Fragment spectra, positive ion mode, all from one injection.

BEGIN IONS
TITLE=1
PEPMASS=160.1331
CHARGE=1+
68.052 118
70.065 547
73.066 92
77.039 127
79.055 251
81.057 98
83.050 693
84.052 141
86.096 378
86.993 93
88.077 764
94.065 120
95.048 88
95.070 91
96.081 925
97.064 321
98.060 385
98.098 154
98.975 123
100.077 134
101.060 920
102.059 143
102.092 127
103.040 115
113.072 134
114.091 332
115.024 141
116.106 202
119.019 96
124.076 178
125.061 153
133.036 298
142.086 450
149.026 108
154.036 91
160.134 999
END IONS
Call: Ion formula C8H18NO2+; adduct and structure open. Confidence 0.99. RT 0.2 min.
Annotated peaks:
- 160.134 C8H18NO2+ precursor
- 116.106 C6H14NO+ (C2H4O lost)
- 114.091 C6H12NO+ (C2H6O lost)
- 102.092 C5H12NO+ (C3H6O lost)
- 101.060 C5H9O2+ (C3H9N lost)
- 100.077 C5H10NO+ (C3H8O lost)
- 98.060 C5H8NO+ (C3H10O lost)
- 97.064 C6H9O+ (C2H9NO lost)
- 96.081 C6H10N+ (C2H8O2 lost)
- 94.065 C6H8N+ (C2H10O2 lost)
- 88.077 C4H10NO+ (C4H8O lost)
- 86.096 C5H12N+ (C3H6O2 lost)
- 83.050 C5H7O+ (C3H11NO lost)
- 79.055 C6H7+ (C2H11NO2 lost)
- 77.039 C6H5+ (C2H13NO2 lost)
- 73.066 C4H9O+ (C4H9NO lost)
- 70.065 C4H8N+ (C4H10O2 lost)

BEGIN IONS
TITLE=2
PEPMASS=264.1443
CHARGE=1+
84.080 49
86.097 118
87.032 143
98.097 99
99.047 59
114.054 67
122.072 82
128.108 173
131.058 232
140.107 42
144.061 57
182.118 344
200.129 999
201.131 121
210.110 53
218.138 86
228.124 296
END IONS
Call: Ion C11H22NO6+, likely [M+H]+ of C11H21NO6; structure open. Likely class: Carboxylic acids and derivatives. Confidence 0.97. RT 0.4 min.
Possible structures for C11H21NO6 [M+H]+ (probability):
- CC(C)CC(NCC(=O)C(O)C(O)CO)C(=O)O (0.19)
- CC(C)CC(NCC1(O)OCC(O)C1O)C(=O)O (in silico) (0.16)
- not listed (0.65)
Annotated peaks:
- 228.124 C11H18NO4+ (2 H2O lost)
- 218.138 C10H20NO4+ (CH2O2 lost)
- 200.129 C10H18NO3+ (CH2O2 + H2O lost)
- 182.118 C10H16NO2+ (CH6O4 lost)
- 140.107 C8H14NO+ (C3H8O5 lost)
- 128.108 C7H14NO+ (C4H8O5 lost)
- 114.054 C5H8NO2+ (C6H14O4 lost)
- 98.097 C6H12N+ (C5H10O6 lost)
- 86.097 C5H12N+ (C6H10O6 lost)
- 84.080 C5H10N+ (C6H12O6 lost)

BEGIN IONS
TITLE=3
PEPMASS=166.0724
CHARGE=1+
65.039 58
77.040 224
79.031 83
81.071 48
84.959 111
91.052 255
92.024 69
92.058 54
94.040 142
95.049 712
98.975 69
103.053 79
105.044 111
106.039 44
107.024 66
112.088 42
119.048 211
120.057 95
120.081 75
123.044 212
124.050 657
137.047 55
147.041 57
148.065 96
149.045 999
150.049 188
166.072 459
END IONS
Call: Ion C6H8N5O+, likely [M+H]+ of C6H7N5O; structure open. Likely class: Imidazopyrimidines. Confidence 0.95. RT 0.3 min.
Possible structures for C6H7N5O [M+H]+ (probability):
- 7-MeG, Cn1cnc2nc(N)nc(O)c21 (0.33)
- 1-Methylguanine, Cn1c(N)nc2nc[nH]c2c1=O (0.05)
- not listed (0.62)
Annotated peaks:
- 166.072 C6H8N5O+ precursor
- 149.045 C6H5N4O+ (NH3 lost)
- 137.047 C5H5N4O+ (CH3N lost)
- 124.050 C5H6N3O+ (CH2N2 lost)
- 107.024 C5H3N2O+ (CH5N3 lost)
- 106.039 C5H4N3+ (CH4N2O lost)
- 94.040 C4H4N3+ (C2H4N2O lost)
- 92.024 C4H2N3+ (C2H6N2O lost)
- 79.031 C4H3N2+ (C2H5N3O lost)

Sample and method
Source: Homo sapiens
Acquired on: maXis
Sample metadata: extract: 90% ethanol, resuspended in 50% methanol; method: C18 RP-UHPLC, positive ESI, Bruker maXis Impact HD; material: feces (swab extract)
Study: feeding study
MassIVE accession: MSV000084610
